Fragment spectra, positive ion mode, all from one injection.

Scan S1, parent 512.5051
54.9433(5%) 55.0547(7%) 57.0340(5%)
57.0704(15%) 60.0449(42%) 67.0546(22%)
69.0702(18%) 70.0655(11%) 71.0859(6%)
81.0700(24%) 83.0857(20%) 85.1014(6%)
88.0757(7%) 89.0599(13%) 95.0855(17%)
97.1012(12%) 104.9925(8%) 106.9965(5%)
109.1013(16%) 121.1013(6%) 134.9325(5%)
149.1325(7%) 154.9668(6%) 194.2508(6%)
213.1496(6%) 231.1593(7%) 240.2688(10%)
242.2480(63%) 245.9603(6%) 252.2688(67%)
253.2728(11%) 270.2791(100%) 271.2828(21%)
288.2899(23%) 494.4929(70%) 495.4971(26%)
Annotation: C32H66NO3+; most likely C32H65NO3 as [M+H]+. No structure assigned. RT = 433 s.
Assigned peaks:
  55.0547 C4H7+
  57.0340 C3H5O+
  57.0704 C4H9+
  60.0449 C2H6NO+
  67.0546 C5H7+
  69.0702 C5H9+
  70.0655 C4H8N+
  71.0859 C5H11+
  81.0700 C6H9+
  83.0857 C6H11+
  85.1014 C6H13+
  88.0757 C4H10NO+
  95.0855 C7H11+
  97.1012 C7H13+
  109.1013 C8H13+
  121.1013 C9H13+
  149.1325 C11H17+
  213.1496 C12H21O3+
  240.2688 C16H34N+
  242.2480 C15H32NO+
  252.2688 C17H34N+
  270.2791 C17H36NO+
  288.2899 C17H38NO2+
  494.4929 C32H64NO2+

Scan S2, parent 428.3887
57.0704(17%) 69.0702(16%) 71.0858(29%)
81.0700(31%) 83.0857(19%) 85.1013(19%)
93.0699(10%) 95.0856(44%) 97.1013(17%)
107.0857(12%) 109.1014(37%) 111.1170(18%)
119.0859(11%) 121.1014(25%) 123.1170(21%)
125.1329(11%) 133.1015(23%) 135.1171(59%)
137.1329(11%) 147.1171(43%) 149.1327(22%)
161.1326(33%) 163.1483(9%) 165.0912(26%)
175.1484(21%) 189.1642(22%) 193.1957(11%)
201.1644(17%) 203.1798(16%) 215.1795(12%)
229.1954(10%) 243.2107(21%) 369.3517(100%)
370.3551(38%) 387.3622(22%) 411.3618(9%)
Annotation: Tentative composition C29H50NO+. RT = 449 s.
Assigned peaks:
  57.0704 C4H9+
  69.0702 C5H9+
  71.0858 C5H11+
  81.0700 C6H9+
  83.0857 C6H11+
  85.1013 C6H13+
  93.0699 C7H9+
  95.0856 C7H11+
  97.1013 C7H13+
  107.0857 C8H11+
  109.1014 C8H13+
  111.1170 C8H15+
  119.0859 C9H11+
  121.1014 C9H13+
  123.1170 C9H15+
  125.1329 C9H17+
  133.1015 C10H13+
  135.1171 C10H15+
  137.1329 C10H17+
  147.1171 C11H15+
  149.1327 C11H17+
  161.1326 C12H17+
  163.1483 C12H19+
  175.1484 C13H19+
  189.1642 C14H21+
  193.1957 C14H25+
  201.1644 C15H21+
  203.1798 C15H23+
  215.1795 C16H23+
  229.1954 C17H25+
  243.2107 C18H27+
  369.3517 C27H45+
  387.3622 C27H47O+
  411.3618 C29H47O+

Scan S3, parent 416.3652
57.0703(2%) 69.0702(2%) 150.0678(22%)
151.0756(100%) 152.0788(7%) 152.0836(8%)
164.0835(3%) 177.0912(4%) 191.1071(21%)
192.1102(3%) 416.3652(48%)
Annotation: No annotation. RT = 410 s

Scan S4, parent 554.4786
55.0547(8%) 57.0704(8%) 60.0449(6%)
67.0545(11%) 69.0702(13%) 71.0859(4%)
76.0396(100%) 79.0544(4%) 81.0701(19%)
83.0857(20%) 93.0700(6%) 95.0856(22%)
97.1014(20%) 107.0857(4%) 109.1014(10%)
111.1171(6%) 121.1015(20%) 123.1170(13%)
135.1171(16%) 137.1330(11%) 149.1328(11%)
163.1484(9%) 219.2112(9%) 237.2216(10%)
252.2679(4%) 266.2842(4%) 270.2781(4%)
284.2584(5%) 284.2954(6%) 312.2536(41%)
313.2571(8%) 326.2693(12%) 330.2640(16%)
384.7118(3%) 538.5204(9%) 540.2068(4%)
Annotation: Ion formula C33H64NO5+; adduct and structure open. RT = 445 s.
Assigned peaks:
  55.0547 C4H7+
  57.0704 C4H9+
  60.0449 C2H6NO+
  67.0545 C5H7+
  69.0702 C5H9+
  71.0859 C5H11+
  76.0396 C2H6NO2+
  81.0701 C6H9+
  83.0857 C6H11+
  93.0700 C7H9+
  95.0856 C7H11+
  97.1014 C7H13+
  107.0857 C8H11+
  109.1014 C8H13+
  111.1171 C8H15+
  121.1015 C9H13+
  123.1170 C9H15+
  135.1171 C10H15+
  137.1330 C10H17+
  149.1328 C11H17+
  163.1484 C12H19+
  219.2112 C16H27+
  237.2216 C16H29O+
  266.2842 C18H36N+
  284.2584 C17H34NO2+
  284.2954 C18H38NO+
  312.2536 C18H34NO3+
  326.2693 C19H36NO3+
  330.2640 C18H36NO4+

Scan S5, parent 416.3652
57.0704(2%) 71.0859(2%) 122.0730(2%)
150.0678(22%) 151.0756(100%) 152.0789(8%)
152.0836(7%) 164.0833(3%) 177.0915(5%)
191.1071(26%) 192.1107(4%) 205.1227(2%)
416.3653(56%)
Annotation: No annotation. RT = 421 s

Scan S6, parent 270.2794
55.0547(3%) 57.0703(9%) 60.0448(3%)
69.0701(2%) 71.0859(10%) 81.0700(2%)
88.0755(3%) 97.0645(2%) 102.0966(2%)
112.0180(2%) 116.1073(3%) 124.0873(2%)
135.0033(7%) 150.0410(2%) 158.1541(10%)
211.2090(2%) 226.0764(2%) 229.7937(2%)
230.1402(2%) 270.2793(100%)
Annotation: Ion formula C17H36NO+; adduct and structure open. RT = 399 s.
Structure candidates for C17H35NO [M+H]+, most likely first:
  Heptadecanamide, CCCCCCCCCCCCCCCCC(N)=O 7%
  Capsi-amide, CC(=O)NCCCCCCCCCCCCC(C)C 6%
  something else 87%
Assigned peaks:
  55.0547 C4H7+
  57.0703 C4H9+
  60.0448 C2H6NO+
  69.0701 C5H9+
  71.0859 C5H11+
  81.0700 C6H9+
  88.0755 C4H10NO+
  97.0645 C6H9O+
  116.1073 C6H14NO+
  158.1541 C9H20NO+
  270.2793 C17H36NO+ (precursor)

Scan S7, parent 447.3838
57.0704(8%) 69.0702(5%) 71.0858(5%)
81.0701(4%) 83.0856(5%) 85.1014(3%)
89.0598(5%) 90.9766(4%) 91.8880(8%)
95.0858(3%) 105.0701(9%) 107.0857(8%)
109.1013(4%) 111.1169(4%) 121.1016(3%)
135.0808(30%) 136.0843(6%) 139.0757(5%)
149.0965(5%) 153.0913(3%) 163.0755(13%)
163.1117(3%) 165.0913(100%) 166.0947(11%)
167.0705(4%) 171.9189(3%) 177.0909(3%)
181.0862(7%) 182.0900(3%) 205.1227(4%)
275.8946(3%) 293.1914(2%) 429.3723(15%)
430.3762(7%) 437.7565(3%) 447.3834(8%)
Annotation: Ion formula C29H51O3+; adduct and structure open. RT = 435 s.
Assigned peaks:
  57.0704 C4H9+
  69.0702 C5H9+
  71.0858 C5H11+
  83.0856 C6H11+
  105.0701 C8H9+
  107.0857 C8H11+
  109.1013 C8H13+
  111.1169 C8H15+
  135.0808 C9H11O+
  139.0757 C8H11O2+
  149.0965 C10H13O+
  163.0755 C10H11O2+
  165.0913 C10H13O2+
  181.0862 C10H13O3+
  429.3723 C29H49O2+
  447.3834 C29H51O3+ (precursor)

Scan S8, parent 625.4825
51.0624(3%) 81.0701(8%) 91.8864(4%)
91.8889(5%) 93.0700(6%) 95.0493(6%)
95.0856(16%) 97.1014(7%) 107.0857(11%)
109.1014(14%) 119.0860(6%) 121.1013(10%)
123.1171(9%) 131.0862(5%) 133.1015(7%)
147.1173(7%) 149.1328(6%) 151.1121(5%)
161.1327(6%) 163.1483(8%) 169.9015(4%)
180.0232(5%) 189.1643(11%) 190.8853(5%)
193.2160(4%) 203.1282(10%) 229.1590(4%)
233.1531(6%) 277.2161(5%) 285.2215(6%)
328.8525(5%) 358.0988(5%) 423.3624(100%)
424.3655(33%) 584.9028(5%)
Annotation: Ion formula C40H65O5+; adduct and structure open. RT = 423 s.
Assigned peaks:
  81.0701 C6H9+
  93.0700 C7H9+
  95.0493 C6H7O+
  95.0856 C7H11+
  97.1014 C7H13+
  107.0857 C8H11+
  109.1014 C8H13+
  119.0860 C9H11+
  121.1013 C9H13+
  123.1171 C9H15+
  131.0862 C10H11+
  133.1015 C10H13+
  147.1173 C11H15+
  149.1328 C11H17+
  151.1121 C10H15O+
  161.1327 C12H17+
  163.1483 C12H19+
  189.1643 C14H21+
  203.1282 C10H19O4+
  229.1590 C16H21O+
  233.1531 C15H21O2+
  277.2161 C18H29O2+
  285.2215 C20H29O+
  423.3624 C30H47O+

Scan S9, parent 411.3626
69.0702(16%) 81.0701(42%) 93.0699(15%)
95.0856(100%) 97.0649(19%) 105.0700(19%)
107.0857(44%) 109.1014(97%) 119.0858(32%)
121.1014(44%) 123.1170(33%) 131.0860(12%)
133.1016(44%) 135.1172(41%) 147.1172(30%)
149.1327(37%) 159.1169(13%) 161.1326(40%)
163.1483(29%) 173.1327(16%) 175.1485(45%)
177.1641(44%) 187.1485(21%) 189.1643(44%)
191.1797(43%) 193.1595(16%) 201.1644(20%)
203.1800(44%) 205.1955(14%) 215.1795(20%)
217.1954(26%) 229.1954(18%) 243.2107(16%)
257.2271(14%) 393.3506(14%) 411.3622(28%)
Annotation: Level 3: related to the [M+H-H2O]+ ion of Ursolic acid, CC1CCC2(C(=O)O)CCC3(C)C(=CCC4C5(C)CCC(O)C(C)(C)C5CCC43C)C2C1C, with -CO (-27.9949 Da). Ion formula C29H47O+. Treat the relationship as a lead only. RT = 404 s.
Assigned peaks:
  69.0702 C5H9+
  81.0701 C6H9+
  93.0699 C7H9+
  95.0856 C7H11+
  105.0700 C8H9+
  107.0857 C8H11+
  109.1014 C8H13+
  119.0858 C9H11+
  121.1014 C9H13+
  123.1170 C9H15+
  131.0860 C10H11+
  133.1016 C10H13+
  135.1172 C10H15+
  147.1172 C11H15+
  149.1327 C11H17+
  159.1169 C12H15+
  161.1326 C12H17+
  163.1483 C12H19+
  173.1327 C13H17+
  175.1485 C13H19+
  177.1641 C13H21+
  187.1485 C14H19+
  189.1643 C14H21+
  191.1797 C14H23+
  201.1644 C15H21+
  203.1800 C15H23+
  205.1955 C15H25+
  215.1795 C16H23+
  217.1954 C16H25+
  243.2107 C18H27+
  411.3622 C29H47O+ (precursor)

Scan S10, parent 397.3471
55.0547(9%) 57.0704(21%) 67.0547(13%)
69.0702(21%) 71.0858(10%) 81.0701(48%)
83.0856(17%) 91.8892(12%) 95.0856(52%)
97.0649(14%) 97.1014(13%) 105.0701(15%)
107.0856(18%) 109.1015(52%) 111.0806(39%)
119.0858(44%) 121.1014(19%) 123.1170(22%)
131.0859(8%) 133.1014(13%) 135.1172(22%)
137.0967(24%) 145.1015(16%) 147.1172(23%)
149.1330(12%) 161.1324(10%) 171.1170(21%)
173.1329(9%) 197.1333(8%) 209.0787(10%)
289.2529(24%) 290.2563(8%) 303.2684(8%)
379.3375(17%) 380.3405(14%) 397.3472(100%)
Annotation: Ion formula C28H45O+; adduct and structure open. RT = 440 s.
Assigned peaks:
  55.0547 C4H7+
  57.0704 C4H9+
  67.0547 C5H7+
  69.0702 C5H9+
  71.0858 C5H11+
  81.0701 C6H9+
  83.0856 C6H11+
  95.0856 C7H11+
  97.0649 C6H9O+
  97.1014 C7H13+
  105.0701 C8H9+
  107.0856 C8H11+
  109.1015 C8H13+
  111.0806 C7H11O+
  119.0858 C9H11+
  121.1014 C9H13+
  123.1170 C9H15+
  131.0859 C10H11+
  133.1014 C10H13+
  135.1172 C10H15+
  137.0967 C9H13O+
  145.1015 C11H13+
  147.1172 C11H15+
  149.1330 C11H17+
  161.1324 C12H17+
  171.1170 C13H15+
  173.1329 C13H17+
  197.1333 C15H17+
  289.2529 C20H33O+
  303.2684 C21H35O+
  379.3375 C28H43+
  397.3472 C28H45O+ (precursor)

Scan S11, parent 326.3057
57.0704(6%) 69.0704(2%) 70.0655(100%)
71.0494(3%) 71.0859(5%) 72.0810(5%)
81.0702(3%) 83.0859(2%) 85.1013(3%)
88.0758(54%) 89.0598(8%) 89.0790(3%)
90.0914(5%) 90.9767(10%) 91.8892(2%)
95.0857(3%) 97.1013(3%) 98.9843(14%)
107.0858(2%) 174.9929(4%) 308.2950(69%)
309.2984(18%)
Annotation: C20H40NO2+; most likely C20H39NO2 as [M+H]+. No structure assigned. RT = 402 s.
Structure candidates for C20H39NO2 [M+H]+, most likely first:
  N-(4-oxobutyl)hexadecanamide, CCCCCCCCCCCCCCCC(=O)NCCCC=O 21%
  something else 79%
Assigned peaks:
  57.0704 C4H9+
  70.0655 C4H8N+
  71.0859 C5H11+
  72.0810 C4H10N+
  88.0758 C4H10NO+
  90.0914 C4H12NO+
  308.2950 C20H38NO+

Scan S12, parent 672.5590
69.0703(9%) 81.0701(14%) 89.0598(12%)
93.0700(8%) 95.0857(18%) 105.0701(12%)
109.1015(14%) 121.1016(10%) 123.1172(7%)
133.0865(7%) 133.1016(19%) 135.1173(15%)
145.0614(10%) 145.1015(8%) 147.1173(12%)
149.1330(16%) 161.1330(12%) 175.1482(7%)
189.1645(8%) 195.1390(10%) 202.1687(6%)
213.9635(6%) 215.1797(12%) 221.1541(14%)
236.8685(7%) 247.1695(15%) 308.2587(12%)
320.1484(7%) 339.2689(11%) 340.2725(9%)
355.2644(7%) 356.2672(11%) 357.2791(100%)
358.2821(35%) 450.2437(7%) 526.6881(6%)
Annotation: C42H74NO5+; most likely C42H70O5 as [M+NH4]+. No structure assigned. Likely class: Steroids and steroid derivatives. RT = 431 s.
Structure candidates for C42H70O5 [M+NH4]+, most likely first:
  CCCCCC=CCC=CCCCCCCCC(=O)OC1CCC2(C)C(CCC3C2CC(O)C2(C)C(C(C)CCC(=O)O)CCC32)C1 14%
  CCCCCC=CCC=CCCCCCCCC(=O)OC1CCC2(C)C(C1)CC(O)C1C2CCC2(C)C(C(C)CCC(=O)O)CCC12 (in silico) 11%
  something else 75%
Assigned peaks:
  69.0703 C5H9+
  81.0701 C6H9+
  93.0700 C7H9+
  95.0857 C7H11+
  105.0701 C8H9+
  109.1015 C8H13+
  121.1016 C9H13+
  123.1172 C9H15+
  133.1016 C10H13+
  135.1173 C10H15+
  145.1015 C11H13+
  147.1173 C11H15+
  149.1330 C11H17+
  161.1330 C12H17+
  175.1482 C13H19+
  189.1645 C14H21+
  195.1390 C12H19O2+
  215.1797 C16H23+
  221.1541 C14H21O2+
  247.1695 C16H23O2+
  308.2587 C19H34NO2+
  339.2689 C24H35O+
  355.2644 C24H35O2+
  357.2791 C24H37O2+

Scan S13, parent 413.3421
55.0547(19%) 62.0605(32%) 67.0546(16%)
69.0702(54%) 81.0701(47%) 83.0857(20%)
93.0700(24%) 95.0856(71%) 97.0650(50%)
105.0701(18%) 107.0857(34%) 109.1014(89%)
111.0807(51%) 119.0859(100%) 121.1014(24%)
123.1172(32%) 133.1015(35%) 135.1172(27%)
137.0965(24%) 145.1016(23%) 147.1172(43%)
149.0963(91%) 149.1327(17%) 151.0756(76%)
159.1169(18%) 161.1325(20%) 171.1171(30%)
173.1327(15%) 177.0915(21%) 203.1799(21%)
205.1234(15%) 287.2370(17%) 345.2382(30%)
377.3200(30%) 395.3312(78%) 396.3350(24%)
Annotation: Ion formula C28H45O2+; adduct and structure open. RT = 423 s.
Structure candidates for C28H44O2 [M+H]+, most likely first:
  1alpha-hydroxyvitamin D2, C=C1C(=CC=C2CCCC3(C)C2CCC3C(C)C=CC(C)C(C)C)CC(O)CC1O 10%
  3beta-hydroxyergosta-8,24(28)-dien-7-one, C=C(CCC(C)C1CCC2C3=C(CCC21C)C1(C)CCC(O)CC1CC3=O)C(C)C 5%
  something else 85%
Assigned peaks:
  55.0547 C4H7+
  67.0546 C5H7+
  69.0702 C5H9+
  81.0701 C6H9+
  83.0857 C6H11+
  93.0700 C7H9+
  95.0856 C7H11+
  97.0650 C6H9O+
  105.0701 C8H9+
  107.0857 C8H11+
  109.1014 C8H13+
  111.0807 C7H11O+
  119.0859 C9H11+
  121.1014 C9H13+
  123.1172 C9H15+
  133.1015 C10H13+
  135.1172 C10H15+
  137.0965 C9H13O+
  145.1016 C11H13+
  147.1172 C11H15+
  149.0963 C10H13O+
  149.1327 C11H17+
  151.0756 C9H11O2+
  159.1169 C12H15+
  161.1325 C12H17+
  171.1171 C13H15+
  173.1327 C13H17+
  177.0915 C11H13O2+
  203.1799 C15H23+
  205.1234 C13H17O2+
  287.2370 C20H31O+
  377.3200 C28H41+
  395.3312 C28H43O+

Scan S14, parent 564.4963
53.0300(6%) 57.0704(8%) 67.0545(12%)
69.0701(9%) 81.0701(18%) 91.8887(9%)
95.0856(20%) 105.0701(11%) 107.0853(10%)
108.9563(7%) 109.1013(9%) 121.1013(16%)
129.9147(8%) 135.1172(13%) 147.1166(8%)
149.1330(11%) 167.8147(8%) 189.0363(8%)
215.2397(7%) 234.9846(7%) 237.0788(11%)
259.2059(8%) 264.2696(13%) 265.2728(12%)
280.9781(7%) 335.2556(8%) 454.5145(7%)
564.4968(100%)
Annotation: [M+Na]+ of Cer 33:0;O3, C33H67NO4. This ion alone may not settle the call. RT = 446 s.
Assigned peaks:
  57.0704 C4H9+
  67.0545 C5H7+
  69.0701 C5H9+
  81.0701 C6H9+
  95.0856 C7H11+
  105.0701 C8H9+
  107.0853 C8H11+
  109.1013 C8H13+
  121.1013 C9H13+
  135.1172 C10H15+
  147.1166 C11H15+
  149.1330 C11H17+
  259.2059 C18H27O+
  264.2696 C18H34N+
  335.2556 C19H36NaO3+
  564.4968 C33H67NNaO4+ (precursor)

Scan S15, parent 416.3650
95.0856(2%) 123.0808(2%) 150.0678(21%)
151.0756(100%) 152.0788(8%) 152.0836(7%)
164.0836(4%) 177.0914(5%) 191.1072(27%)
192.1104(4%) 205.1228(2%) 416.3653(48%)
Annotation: No annotation. RT = 431 s

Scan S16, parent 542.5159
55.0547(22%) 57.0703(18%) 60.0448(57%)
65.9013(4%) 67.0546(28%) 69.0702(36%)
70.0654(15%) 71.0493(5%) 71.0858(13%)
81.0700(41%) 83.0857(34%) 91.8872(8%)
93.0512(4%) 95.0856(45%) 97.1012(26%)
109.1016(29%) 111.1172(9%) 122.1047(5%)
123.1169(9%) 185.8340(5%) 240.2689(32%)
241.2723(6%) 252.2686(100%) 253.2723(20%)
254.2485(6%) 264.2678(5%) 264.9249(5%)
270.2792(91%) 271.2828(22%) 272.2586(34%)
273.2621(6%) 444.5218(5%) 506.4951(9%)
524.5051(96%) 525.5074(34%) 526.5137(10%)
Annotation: C33H68NO4+; most likely C33H67NO4 as [M+H]+. No structure assigned. RT = 447 s.
Assigned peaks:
  55.0547 C4H7+
  57.0703 C4H9+
  60.0448 C2H6NO+
  67.0546 C5H7+
  69.0702 C5H9+
  70.0654 C4H8N+
  71.0493 C4H7O+
  71.0858 C5H11+
  81.0700 C6H9+
  83.0857 C6H11+
  95.0856 C7H11+
  97.1012 C7H13+
  109.1016 C8H13+
  111.1172 C8H15+
  123.1169 C9H15+
  240.2689 C16H34N+
  252.2686 C17H34N+
  254.2485 C16H32NO+
  270.2792 C17H36NO+
  272.2586 C16H34NO2+
  506.4951 C33H64NO2+
  524.5051 C33H66NO3+

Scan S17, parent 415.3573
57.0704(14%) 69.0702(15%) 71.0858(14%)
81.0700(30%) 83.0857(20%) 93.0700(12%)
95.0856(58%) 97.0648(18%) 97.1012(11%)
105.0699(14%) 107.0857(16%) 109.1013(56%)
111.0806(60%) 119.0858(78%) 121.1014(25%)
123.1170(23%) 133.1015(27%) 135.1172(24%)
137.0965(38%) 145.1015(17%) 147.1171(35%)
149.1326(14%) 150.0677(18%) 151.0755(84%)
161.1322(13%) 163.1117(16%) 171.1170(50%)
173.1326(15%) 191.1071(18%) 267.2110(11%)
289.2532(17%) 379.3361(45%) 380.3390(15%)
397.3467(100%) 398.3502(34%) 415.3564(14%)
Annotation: Ion formula C28H47O2+; adduct and structure open. RT = 440 s.
Assigned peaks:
  57.0704 C4H9+
  69.0702 C5H9+
  71.0858 C5H11+
  81.0700 C6H9+
  83.0857 C6H11+
  93.0700 C7H9+
  95.0856 C7H11+
  97.0648 C6H9O+
  97.1012 C7H13+
  105.0699 C8H9+
  107.0857 C8H11+
  109.1013 C8H13+
  111.0806 C7H11O+
  119.0858 C9H11+
  121.1014 C9H13+
  123.1170 C9H15+
  133.1015 C10H13+
  135.1172 C10H15+
  137.0965 C9H13O+
  145.1015 C11H13+
  147.1171 C11H15+
  149.1326 C11H17+
  150.0677 C9H10O2+•
  151.0755 C9H11O2+
  161.1322 C12H17+
  163.1117 C11H15O+
  171.1170 C13H15+
  173.1326 C13H17+
  191.1071 C12H15O2+
  289.2532 C20H33O+
  379.3361 C28H43+
  397.3467 C28H45O+
  415.3564 C28H47O2+ (precursor)

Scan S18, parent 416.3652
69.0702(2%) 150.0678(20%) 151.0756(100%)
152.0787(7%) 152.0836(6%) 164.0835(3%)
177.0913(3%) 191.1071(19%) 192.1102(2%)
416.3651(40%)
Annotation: Not annotated. RT = 399 s

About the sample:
Organism: Homo sapiens
MS platform: Q Exactive
Study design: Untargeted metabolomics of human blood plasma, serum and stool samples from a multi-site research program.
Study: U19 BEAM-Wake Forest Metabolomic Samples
Keywords: Serum, Plasma, Fecal
